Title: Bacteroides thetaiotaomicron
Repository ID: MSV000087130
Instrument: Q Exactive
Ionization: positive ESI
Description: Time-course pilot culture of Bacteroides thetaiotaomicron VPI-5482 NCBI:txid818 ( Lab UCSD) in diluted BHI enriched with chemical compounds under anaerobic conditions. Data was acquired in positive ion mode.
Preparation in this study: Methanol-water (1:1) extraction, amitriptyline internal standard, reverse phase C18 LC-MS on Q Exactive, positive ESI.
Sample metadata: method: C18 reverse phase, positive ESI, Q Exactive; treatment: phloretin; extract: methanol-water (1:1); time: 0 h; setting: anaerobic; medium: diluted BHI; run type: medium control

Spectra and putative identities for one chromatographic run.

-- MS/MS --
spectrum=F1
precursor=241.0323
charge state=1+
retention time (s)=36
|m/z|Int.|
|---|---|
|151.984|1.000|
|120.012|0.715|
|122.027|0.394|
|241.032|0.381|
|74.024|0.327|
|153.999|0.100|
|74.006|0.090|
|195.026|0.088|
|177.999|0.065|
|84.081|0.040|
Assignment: Putatively Cystine (C6H12N2O4S2, [M+H]+): NC(CSSCC(N)C(=O)O)C(=O)O.
Fragment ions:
- 241.032: C6H13N2O4S2+ (precursor)
- 195.026: C5H11N2O2S2+ (loss of CH2O2)
- 177.999: C5H8NO2S2+ (loss of CH5NO2)
- 153.999: C3H8NO2S2+ (loss of C3H5NO2)
- 151.984: C3H6NO2S2+ (loss of C3H7NO2)
- 122.027: C3H8NO2S+
- 120.012: C3H6NO2S+
- 74.024: C2H4NO2+
- 74.006: C2H4NS+

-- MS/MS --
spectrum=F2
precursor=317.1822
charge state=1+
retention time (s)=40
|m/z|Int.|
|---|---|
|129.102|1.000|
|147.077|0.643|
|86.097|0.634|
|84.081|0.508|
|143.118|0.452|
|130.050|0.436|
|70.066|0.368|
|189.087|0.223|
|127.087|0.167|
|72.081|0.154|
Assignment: Ion C13H25N4O5+, likely [M+H]+ of C13H24N4O5; structure open.
Fragment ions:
- 189.087: C7H13N2O4+
- 147.077: C5H11N2O3+
- 143.118: C7H15N2O+
- 130.050: C5H8NO3+
- 129.102: C6H13N2O+
- 127.087: C6H11N2O+
- 86.097: C5H12N+
- 84.081: C5H10N+
- 72.081: C4H10N+
- 70.066: C4H8N+

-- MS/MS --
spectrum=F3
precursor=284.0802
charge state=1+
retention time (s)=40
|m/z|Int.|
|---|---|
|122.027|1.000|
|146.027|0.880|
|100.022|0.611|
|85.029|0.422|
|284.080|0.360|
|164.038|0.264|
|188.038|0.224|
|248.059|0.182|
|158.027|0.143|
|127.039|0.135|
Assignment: Ion C9H18NO7S+, likely [M+H]+ of C9H17NO7S; structure open.
Fragment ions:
- 284.080: C9H18NO7S+ (precursor)
- 248.059: C9H14NO5S+ (loss of 2 H2O)
- 188.038: C7H10NO3S+ (loss of C2H8O4)
- 164.038: C5H10NO3S+
- 158.027: C6H8NO2S+
- 146.027: C5H8NO2S+
- 127.039: C6H7O3+
- 122.027: C3H8NO2S+
- 100.022: C4H6NS+
- 85.029: C4H5O2+
Possible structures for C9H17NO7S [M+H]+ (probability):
- O=C(O)C1CSC(C(O)C(O)C(O)C(O)CO)N1: 16%
- O=C(O)C(CS)NC1OC(CO)C(O)C(O)C1O: 4%
- O=CC(NC(CS)C(=O)O)C(O)C(O)C(O)CO: 4%
- something else: 76%

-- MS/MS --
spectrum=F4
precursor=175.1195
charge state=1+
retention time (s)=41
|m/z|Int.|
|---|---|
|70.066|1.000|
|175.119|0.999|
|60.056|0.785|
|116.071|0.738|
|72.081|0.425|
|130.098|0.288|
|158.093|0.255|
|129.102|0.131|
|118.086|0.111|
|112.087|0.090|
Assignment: Arginine, C6H14N4O2, [M+H]+, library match (level 2). SMILES NC(=N)NCCCC(N)C(=O)O.
Fragment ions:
- 175.119: C6H15N4O2+ (precursor)
- 158.093: C6H12N3O2+ (loss of NH3)
- 130.098: C5H12N3O+ (loss of CH3NO)
- 116.071: C5H10NO2+ (*CCCC(N)C(=O)O)
- 112.087: C5H10N3+ (loss of CH5NO2)
- 72.081: C4H10N+
- 70.066: C4H8N+

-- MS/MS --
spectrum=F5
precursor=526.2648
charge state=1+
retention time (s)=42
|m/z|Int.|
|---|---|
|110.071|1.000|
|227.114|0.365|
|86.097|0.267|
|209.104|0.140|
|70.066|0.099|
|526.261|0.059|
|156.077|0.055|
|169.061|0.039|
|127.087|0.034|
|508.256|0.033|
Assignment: Ion C22H36N7O8+, likely [M+H]+ of C22H35N7O8; structure open. Class: Polypeptides.
Fragment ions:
- 526.261: C22H36N7O8+ (precursor)
- 227.114: C9H15N4O3+
- 209.104: C9H13N4O2+
- 156.077: C6H10N3O2+
- 110.071: C5H8N3+
- 86.097: C5H12N+
- 70.066: C4H8N+
Possible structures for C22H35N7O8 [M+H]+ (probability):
- CCC(C)C(NC(=O)CNC(=O)C(N)CCC(=O)O)C(=O)NC(Cc1cnc[nH]1)C(=O)NC(C)C(=O)O (in silico): 14%
- CC(C)CC(NC(=O)CNC(=O)C(N)CCC(=O)O)C(=O)NC(Cc1cnc[nH]1)C(=O)NC(C)C(=O)O: 8%
- something else: 78%

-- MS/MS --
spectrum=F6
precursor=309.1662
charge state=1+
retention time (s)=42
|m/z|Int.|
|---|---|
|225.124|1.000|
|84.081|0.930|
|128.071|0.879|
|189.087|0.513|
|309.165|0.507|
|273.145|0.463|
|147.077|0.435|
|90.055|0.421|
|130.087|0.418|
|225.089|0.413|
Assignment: Tentative: fructosyl-lysine (C12H24N2O7, [M+H]+), NC(CCCCNCC(=O)C(O)C(O)C(O)CO)C(=O)O, or a close isomer.
Fragment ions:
- 309.165: C12H25N2O7+ (precursor)
- 273.145: C12H21N2O5+ (loss of 2 H2O)
- 225.124: C11H17N2O3+ (loss of CH8O4)
- 147.077: C5H11N2O3+
- 130.087: C6H12NO2+
- 128.071: C6H10NO2+
- 84.081: C5H10N+

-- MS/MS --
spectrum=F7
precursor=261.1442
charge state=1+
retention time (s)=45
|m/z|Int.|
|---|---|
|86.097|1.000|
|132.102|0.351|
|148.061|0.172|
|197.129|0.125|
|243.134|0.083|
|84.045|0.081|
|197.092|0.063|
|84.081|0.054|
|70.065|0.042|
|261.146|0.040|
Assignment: C11H20N2O5, [M+H]+: Leu-Glu or an isomer (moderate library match). CC(C)CC(N)C(=O)NC(CCC(=O)O)C(=O)O.
Fragment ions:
- 261.146: C11H21N2O5+ (precursor)
- 243.134: C11H19N2O4+ (loss of H2O)
- 148.061: C5H10NO4+
- 86.097: C5H12N+
- 84.081: C5H10N+
- 84.045: C4H6NO+
- 70.065: C4H8N+

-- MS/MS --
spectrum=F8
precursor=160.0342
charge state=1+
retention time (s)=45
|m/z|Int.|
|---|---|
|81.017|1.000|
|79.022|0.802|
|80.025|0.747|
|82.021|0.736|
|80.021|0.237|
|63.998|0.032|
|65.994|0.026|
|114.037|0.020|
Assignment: No confident match or formula.

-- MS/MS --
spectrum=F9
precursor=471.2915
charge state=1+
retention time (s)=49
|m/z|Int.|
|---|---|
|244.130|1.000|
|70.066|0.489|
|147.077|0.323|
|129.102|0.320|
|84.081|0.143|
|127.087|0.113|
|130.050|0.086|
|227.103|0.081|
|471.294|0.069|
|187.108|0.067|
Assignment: Ion C21H39N6O6+, likely [M+H]+ of C21H38N6O6; structure open.
Fragment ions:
- 471.294: C21H39N6O6+ (precursor)
- 244.130: C10H18N3O4+
- 187.108: C8H15N2O3+
- 147.077: C5H11N2O3+
- 130.050: C5H8NO3+
- 129.102: C6H13N2O+
- 127.087: C6H11N2O+
- 84.081: C5H10N+
- 70.066: C4H8N+
Possible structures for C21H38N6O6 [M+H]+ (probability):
- CC(C)C(NC(=O)C(N)CCCCN)C(=O)N1CCCC1C(=O)NC(CCC(N)=O)C(=O)O (in silico): 21%
- something else: 79%

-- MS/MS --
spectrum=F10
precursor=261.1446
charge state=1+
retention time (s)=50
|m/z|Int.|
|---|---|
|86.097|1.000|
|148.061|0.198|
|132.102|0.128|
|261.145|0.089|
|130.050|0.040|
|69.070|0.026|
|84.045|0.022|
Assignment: Formula C11H20N2O5, ion [M+H]+. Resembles Leu-Glu (CC(C)CC(N)C(=O)NC(CCC(=O)O)C(=O)O) but not peak for peak; possibly an isomer. Alternative with the same formula: Isoleucylglutamate (CCC(C)C(N)C(=O)NC(CCC(=O)O)C(=O)O).
Fragment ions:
- 261.145: C11H21N2O5+ (precursor)
- 148.061: C5H10NO4+
- 130.050: C5H8NO3+
- 86.097: C5H12N+
- 84.045: C4H6NO+
- 69.070: C5H9+

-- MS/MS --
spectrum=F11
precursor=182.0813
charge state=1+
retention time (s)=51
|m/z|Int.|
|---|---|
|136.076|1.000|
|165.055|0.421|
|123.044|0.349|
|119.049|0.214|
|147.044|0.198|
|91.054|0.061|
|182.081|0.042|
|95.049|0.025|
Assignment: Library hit: Tyrosine; C9H11NO3; [M+H]+; NC(Cc1ccc(O)cc1)C(=O)O.
Fragment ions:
- 182.081: C9H12NO3+ (precursor)
- 165.055: C9H9O3+ (loss of NH3)
- 147.044: C9H7O2+ (loss of H2O + NH3)
- 136.076: C8H10NO+ (loss of CH2O2)
- 123.044: C7H7O2+ (loss of C2H5NO)
- 119.049: C8H7O+ (loss of CH5NO2)
- 95.049: C6H7O+ (loss of C3H5NO2)
- 91.054: C7H7+ (loss of C2H5NO3)

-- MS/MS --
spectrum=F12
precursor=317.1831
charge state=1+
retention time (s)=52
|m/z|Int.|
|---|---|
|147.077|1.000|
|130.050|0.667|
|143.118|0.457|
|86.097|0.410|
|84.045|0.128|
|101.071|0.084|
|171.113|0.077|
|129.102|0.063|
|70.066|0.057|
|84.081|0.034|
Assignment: Ion C13H25N4O5+, likely [M+H]+ of C13H24N4O5; structure open.
Fragment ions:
- 171.113: C8H15N2O2+
- 147.077: C5H11N2O3+
- 143.118: C7H15N2O+
- 130.050: C5H8NO3+
- 129.102: C6H13N2O+
- 101.071: C4H9N2O+
- 86.097: C5H12N+
- 84.045: C4H6NO+
- 70.066: C4H8N+
Possible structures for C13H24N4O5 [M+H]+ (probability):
- Gly-Leu-Gln, CC(C)CC(NC(=O)CN)C(=O)NC(CCC(N)=O)C(=O)O: 17%
- Gly-Ile-Gln, CCC(C)C(NC(=O)CN)C(=O)NC(CCC(N)=O)C(=O)O: 12%
- something else: 71%

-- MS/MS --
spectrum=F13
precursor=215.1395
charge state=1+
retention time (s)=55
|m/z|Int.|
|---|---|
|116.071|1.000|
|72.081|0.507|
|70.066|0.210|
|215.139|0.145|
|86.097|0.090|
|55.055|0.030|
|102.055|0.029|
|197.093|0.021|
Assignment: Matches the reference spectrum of Valylproline. Formula C10H18N2O3, ion [M+H]+, structure CC(C)C(N)C(=O)N1CCCC1C(=O)O.
Fragment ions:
- 215.139: C10H19N2O3+ (precursor)
- 116.071: C5H10NO2+ (*N1CCCC1C(=O)O)
- 86.097: C5H12N+
- 72.081: C4H10N+ valine immonium
- 70.066: C4H8N+ pyrrolinium (proline/pyrrolidine immonium)
- 55.055: C4H7+

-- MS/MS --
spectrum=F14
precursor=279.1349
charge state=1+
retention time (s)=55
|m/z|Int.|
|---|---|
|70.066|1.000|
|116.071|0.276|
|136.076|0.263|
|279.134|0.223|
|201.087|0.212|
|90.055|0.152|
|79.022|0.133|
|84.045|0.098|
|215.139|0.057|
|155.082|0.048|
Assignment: Ion C14H19N2O4+, likely [M+H]+ of C14H18N2O4; structure open.
Fragment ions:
- 279.134: C14H19N2O4+ (precursor)
- 201.087: C8H13N2O4+ (loss of C6H6)
- 155.082: C7H11N2O2+
- 136.076: C8H10NO+
- 116.071: C5H10NO2+
- 90.055: C3H8NO2+
- 84.045: C4H6NO+
- 70.066: C4H8N+
Possible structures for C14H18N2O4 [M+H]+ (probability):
- tyrosyl-proline, NC(Cc1ccc(O)cc1)C(=O)N1CCCC1C(=O)O: 30%
- prolyltyrosine, O=C(O)C(Cc1ccc(O)cc1)NC(=O)C1CCCN1: 12%
- something else: 58%

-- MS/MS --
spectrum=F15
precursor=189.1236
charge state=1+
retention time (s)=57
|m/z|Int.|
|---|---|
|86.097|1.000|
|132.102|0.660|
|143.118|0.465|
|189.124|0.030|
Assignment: Composition C8H17N2O3+; not identified further.
Fragment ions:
- 189.124: C8H17N2O3+ (precursor)
- 143.118: C7H15N2O+ (loss of CH2O2)
- 132.102: C6H14NO2+ (loss of C2H3NO)
- 86.097: C5H12N+

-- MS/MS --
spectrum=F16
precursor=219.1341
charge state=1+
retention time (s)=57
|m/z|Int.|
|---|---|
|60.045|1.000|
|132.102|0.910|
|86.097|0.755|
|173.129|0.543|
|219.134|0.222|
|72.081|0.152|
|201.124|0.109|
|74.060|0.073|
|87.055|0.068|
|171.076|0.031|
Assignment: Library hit: Serylleucine; C9H18N2O4; [M+H]+; CC(C)CC(NC(=O)C(N)CO)C(=O)O. Alternative with the same formula: Ser-Ile (CCC(C)C(NC(=O)C(N)CO)C(=O)O).
Fragment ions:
- 219.134: C9H19N2O4+ (precursor)
- 201.124: C9H17N2O3+ (loss of H2O)
- 173.129: C8H17N2O2+ (loss of CH2O2)
- 132.102: C6H14NO2+ (loss of C3H5NO2)
- 87.055: C3H7N2O+
- 86.097: C5H12N+
- 74.060: C3H8NO+
- 72.081: C4H10N+
- 60.045: C2H6NO+

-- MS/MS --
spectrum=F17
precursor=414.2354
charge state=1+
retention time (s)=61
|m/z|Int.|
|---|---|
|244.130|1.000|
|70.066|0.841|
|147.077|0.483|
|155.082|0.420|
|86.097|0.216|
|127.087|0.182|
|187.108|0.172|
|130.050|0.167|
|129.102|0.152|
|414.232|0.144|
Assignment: Ion C18H32N5O6+, likely [M+H]+ of C18H31N5O6; structure open. Class: Polypeptides.
Fragment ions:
- 414.232: C18H32N5O6+ (precursor)
- 244.130: C10H18N3O4+
- 187.108: C8H15N2O3+
- 155.082: C7H11N2O2+
- 147.077: C5H11N2O3+
- 130.050: C5H8NO3+
- 129.102: C6H13N2O+
- 127.087: C6H11N2O+
- 86.097: C5H12N+
- 70.066: C4H8N+

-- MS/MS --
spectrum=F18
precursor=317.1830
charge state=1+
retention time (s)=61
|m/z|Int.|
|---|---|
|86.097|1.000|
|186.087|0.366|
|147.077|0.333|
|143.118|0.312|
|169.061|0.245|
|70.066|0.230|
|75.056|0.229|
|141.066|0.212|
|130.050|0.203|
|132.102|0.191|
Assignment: Ion C13H25N4O5+, likely [M+H]+ of C13H24N4O5; structure open.
Fragment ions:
- 186.087: C7H12N3O3+
- 169.061: C7H9N2O3+
- 147.077: C5H11N2O3+
- 143.118: C7H15N2O+
- 141.066: C6H9N2O2+
- 132.102: C6H14NO2+
- 130.050: C5H8NO3+
- 86.097: C5H12N+
- 75.056: C2H7N2O+
- 70.066: C4H8N+
Possible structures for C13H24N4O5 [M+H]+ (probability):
- Gly-Gln-Ile, CCC(C)C(NC(=O)C(CCC(N)=O)NC(=O)CN)C(=O)O: 6%
- Gln-Gly-Ile, CCC(C)C(NC(=O)CNC(=O)C(N)CCC(N)=O)C(=O)O: 5%
- Gly-Ile-Gln, CCC(C)C(NC(=O)CN)C(=O)NC(CCC(N)=O)C(=O)O: 5%
- CCC(C)C(NC(=O)CNC(=O)C(C)NC(=O)CN)C(=O)O (in silico): 4%
- something else: 80%

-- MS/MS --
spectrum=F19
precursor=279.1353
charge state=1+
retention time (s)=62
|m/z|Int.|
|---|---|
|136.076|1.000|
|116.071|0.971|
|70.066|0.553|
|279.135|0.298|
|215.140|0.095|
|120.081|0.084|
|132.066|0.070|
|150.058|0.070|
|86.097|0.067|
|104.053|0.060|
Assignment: tyrosyl-proline, C14H18N2O4, [M+H]+, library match (level 2). SMILES c1(CC(N)C(=O)N2CCCC2C(=O)O)ccc(O)cc1.
Fragment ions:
- 279.135: C14H19N2O4+ (precursor)
- 136.076: C8H10NO+ tyrosine immonium
- 120.081: C8H10N+ phenylalanine immonium
- 116.071: C5H10NO2+ (*N1CCCC1C(=O)O)
- 86.097: C5H12N+
- 70.066: C4H8N+ pyrrolinium (proline/pyrrolidine immonium)

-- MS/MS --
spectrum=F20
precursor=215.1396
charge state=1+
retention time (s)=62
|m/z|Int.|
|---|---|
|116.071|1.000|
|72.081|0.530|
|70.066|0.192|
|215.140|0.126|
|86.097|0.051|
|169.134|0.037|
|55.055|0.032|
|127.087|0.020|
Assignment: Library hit: Valylproline; C10H18N2O3; [M+H]+; CC(C)C(N)C(=O)N1CCCC1C(=O)O.
Fragment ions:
- 215.140: C10H19N2O3+ (precursor)
- 127.087: C6H11N2O+ (loss of C4H8O2)
- 116.071: C5H10NO2+ (*N1CCCC1C(=O)O)
- 86.097: C5H12N+
- 72.081: C4H10N+ valine immonium
- 70.066: C4H8N+ pyrrolinium (proline/pyrrolidine immonium)
- 55.055: C4H7+

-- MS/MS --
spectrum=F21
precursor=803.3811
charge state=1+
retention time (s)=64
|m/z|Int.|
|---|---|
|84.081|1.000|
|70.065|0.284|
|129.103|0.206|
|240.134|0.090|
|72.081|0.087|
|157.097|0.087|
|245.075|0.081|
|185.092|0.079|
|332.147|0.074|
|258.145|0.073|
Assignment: Composition C33H55N8O15+; not identified further.
Fragment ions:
- 332.147: C14H18N7O3+
- 258.145: C11H20N3O4+
- 240.134: C11H18N3O3+
- 185.092: C8H13N2O3+
- 157.097: C7H13N2O2+
- 129.103: C6H13N2O+
- 84.081: C5H10N+
- 72.081: C4H10N+
- 70.065: C4H8N+

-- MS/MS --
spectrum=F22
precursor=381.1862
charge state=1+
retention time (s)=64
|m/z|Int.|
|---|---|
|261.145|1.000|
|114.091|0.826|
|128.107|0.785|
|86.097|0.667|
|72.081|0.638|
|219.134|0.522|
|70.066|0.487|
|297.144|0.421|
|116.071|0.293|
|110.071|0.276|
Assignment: Ion C15H29N2O9+, likely [M+H]+ of C15H28N2O9; structure open.
Fragment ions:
- 297.144: C14H21N2O5+ (loss of CH8O4)
- 261.145: C11H21N2O5+
- 219.134: C9H19N2O4+
- 128.107: C7H14NO+
- 116.071: C5H10NO2+
- 114.091: C6H12NO+
- 86.097: C5H12N+
- 72.081: C4H10N+
- 70.066: C4H8N+

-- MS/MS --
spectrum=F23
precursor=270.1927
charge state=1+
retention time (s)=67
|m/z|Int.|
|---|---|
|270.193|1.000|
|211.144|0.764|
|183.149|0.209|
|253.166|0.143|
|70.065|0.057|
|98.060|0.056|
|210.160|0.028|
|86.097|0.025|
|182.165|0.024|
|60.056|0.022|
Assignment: Ion C12H24N5O2+, likely [M+H]+ of C12H23N5O2; structure open. Class: Carboxylic acids and derivatives.
Fragment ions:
- 270.193: C12H24N5O2+ (precursor)
- 253.166: C12H21N4O2+ (loss of NH3)
- 211.144: C11H19N2O2+ (loss of CH5N3)
- 183.149: C10H19N2O+ (loss of C2H5N3O)
- 98.060: C5H8NO+
- 70.065: C4H8N+
Possible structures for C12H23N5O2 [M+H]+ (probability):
- cyclo(L-Leu-Arg), CC(C)CC1NC(=O)C(CCCNC(=N)N)NC1=O: 44%
- CCC(C)C1NC(=O)C(CCCNC(=N)N)NC1=O (in silico): 7%
- something else: 49%

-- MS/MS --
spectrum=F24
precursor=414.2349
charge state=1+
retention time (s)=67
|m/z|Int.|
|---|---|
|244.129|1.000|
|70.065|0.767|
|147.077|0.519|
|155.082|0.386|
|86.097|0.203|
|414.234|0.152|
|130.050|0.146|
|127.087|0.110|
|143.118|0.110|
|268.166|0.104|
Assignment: Ion C18H32N5O6+, likely [M+H]+ of C18H31N5O6; structure open. Class: Polypeptides.
Fragment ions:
- 414.234: C18H32N5O6+ (precursor)
- 268.166: C13H22N3O3+
- 244.129: C10H18N3O4+
- 155.082: C7H11N2O2+
- 147.077: C5H11N2O3+
- 143.118: C7H15N2O+
- 130.050: C5H8NO3+
- 127.087: C6H11N2O+
- 86.097: C5H12N+
- 70.065: C4H8N+
Possible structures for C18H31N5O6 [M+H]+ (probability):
- CC(C)CC(NC(=O)CN)C(=O)N1CCCC1C(=O)NC(CCC(N)=O)C(=O)O (in silico): 6%
- CCC(C)C(NC(=O)CN)C(=O)N1CCCC1C(=O)NC(CCC(N)=O)C(=O)O (in silico): 5%
- something else: 89%

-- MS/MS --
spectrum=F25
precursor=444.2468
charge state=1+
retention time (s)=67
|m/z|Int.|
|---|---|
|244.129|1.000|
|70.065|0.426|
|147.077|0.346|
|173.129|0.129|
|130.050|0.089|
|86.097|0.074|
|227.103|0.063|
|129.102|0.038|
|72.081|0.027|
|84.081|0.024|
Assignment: Ion C19H34N5O7+, likely [M+H]+ of C19H33N5O7; structure open.
Fragment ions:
- 244.129: C10H18N3O4+
- 227.103: C10H15N2O4+
- 173.129: C8H17N2O2+
- 147.077: C5H11N2O3+
- 130.050: C5H8NO3+
- 86.097: C5H12N+
- 70.065: C4H8N+

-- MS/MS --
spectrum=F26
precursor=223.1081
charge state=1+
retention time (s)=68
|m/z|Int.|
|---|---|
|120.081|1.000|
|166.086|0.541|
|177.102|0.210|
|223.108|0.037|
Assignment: Neutral formula C11H14N2O3 ([M+H]+); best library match Glycyl-L-phenylalanine, SMILES C(c1ccccc1)C(NC(=O)CN)C(=O)O.
Fragment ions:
- 223.108: C11H15N2O3+ (precursor)
- 177.102: C10H13N2O+ (loss of CH2O2)
- 166.086: C9H12NO2+ (*NC(Cc1ccccc1)C(=O)O)
- 120.081: C8H10N+ phenylalanine immonium

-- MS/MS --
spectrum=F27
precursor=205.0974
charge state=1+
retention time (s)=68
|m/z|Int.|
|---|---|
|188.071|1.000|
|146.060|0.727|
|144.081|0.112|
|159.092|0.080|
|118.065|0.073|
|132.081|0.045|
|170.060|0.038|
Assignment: Putatively Tryptophan (C11H12N2O2, [M+H]+): NC(Cc1c[nH]c2ccccc12)C(=O)O Could also be O=C(O)CNCc1c[nH]c2ccccc12.
Fragment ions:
- 188.071: C11H10NO2+ (loss of NH3)
- 170.060: C11H8NO+ (loss of H2O + NH3)
- 159.092: C10H11N2+ (loss of CH2O2)
- 146.060: C9H8NO+ (loss of C2H5NO)
- 144.081: C10H10N+ (loss of CH3NO2)
- 132.081: C9H10N+ (loss of C2H3NO2)
- 118.065: C8H8N+ (loss of C3H5NO2)

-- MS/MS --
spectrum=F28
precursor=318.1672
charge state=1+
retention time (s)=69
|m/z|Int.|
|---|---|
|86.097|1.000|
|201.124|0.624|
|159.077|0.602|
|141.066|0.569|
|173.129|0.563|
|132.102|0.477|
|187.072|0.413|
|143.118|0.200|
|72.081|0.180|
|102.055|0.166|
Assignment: Ion C13H24N3O6+, likely [M+H]+ of C13H23N3O6; structure open.
Fragment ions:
- 201.124: C9H17N2O3+
- 187.072: C7H11N2O4+
- 173.129: C8H17N2O2+
- 159.077: C6H11N2O3+
- 143.118: C7H15N2O+
- 141.066: C6H9N2O2+
- 132.102: C6H14NO2+
- 102.055: C4H8NO2+
- 86.097: C5H12N+
- 72.081: C4H10N+
Possible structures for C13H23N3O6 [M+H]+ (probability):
- Glu-Gly-Ile, CCC(C)C(NC(=O)CNC(=O)C(N)CCC(=O)O)C(=O)O: 9%
- Glu-Gly-Leu, CC(C)CC(NC(=O)CNC(=O)C(N)CCC(=O)O)C(=O)O: 4%
- Gly-Glu-Ile, CCC(C)C(NC(=O)C(CCC(=O)O)NC(=O)CN)C(=O)O: 4%
- Gly-Glu-Leu, CC(C)CC(NC(=O)C(CCC(=O)O)NC(=O)CN)C(=O)O: 3%
- something else: 80%

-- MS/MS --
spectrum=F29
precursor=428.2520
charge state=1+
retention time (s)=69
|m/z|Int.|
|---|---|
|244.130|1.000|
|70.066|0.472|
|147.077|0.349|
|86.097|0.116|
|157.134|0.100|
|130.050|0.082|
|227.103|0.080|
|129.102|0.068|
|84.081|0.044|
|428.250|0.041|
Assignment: Ion C19H34N5O6+, likely [M+H]+ of C19H33N5O6; structure open.
Fragment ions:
- 428.250: C19H34N5O6+ (precursor)
- 244.130: C10H18N3O4+
- 227.103: C10H15N2O4+
- 157.134: C8H17N2O+
- 147.077: C5H11N2O3+
- 130.050: C5H8NO3+
- 129.102: C6H13N2O+
- 86.097: C5H12N+
- 84.081: C5H10N+
- 70.066: C4H8N+
Possible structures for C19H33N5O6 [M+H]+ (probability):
- CCC(C)C(NC(=O)C(C)N)C(=O)N1CCCC1C(=O)NC(CCC(N)=O)C(=O)O (in silico): 10%
- CC(C)CC(NC(=O)C(C)N)C(=O)N1CCCC1C(=O)NC(CCC(N)=O)C(=O)O (in silico): 7%
- something else: 83%

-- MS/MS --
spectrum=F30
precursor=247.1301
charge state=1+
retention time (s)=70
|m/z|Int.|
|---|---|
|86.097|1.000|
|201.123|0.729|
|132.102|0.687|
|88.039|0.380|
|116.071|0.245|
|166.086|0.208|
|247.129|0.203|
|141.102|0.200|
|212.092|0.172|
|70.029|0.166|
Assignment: Ion C10H19N2O5+, likely [M+H]+ of C10H18N2O5; structure open.
Fragment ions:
- 247.129: C10H19N2O5+ (precursor)
- 212.092: C10H14NO4+ (loss of H2O + NH3)
- 201.123: C9H17N2O3+ (loss of CH2O2)
- 166.086: C9H12NO2+ (loss of CH7NO3)
- 141.102: C7H13N2O+
- 132.102: C6H14NO2+
- 116.071: C5H10NO2+
- 88.039: C3H6NO2+
- 86.097: C5H12N+
- 70.029: C3H4NO+
Possible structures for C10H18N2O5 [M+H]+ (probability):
- beta-Aspartylleucine, CC(C)CC(NC(=O)CC(N)C(=O)O)C(=O)O: 43%
- Asp-Ile, CCC(C)C(NC(=O)C(N)CC(=O)O)C(=O)O: 3%
- something else: 54%
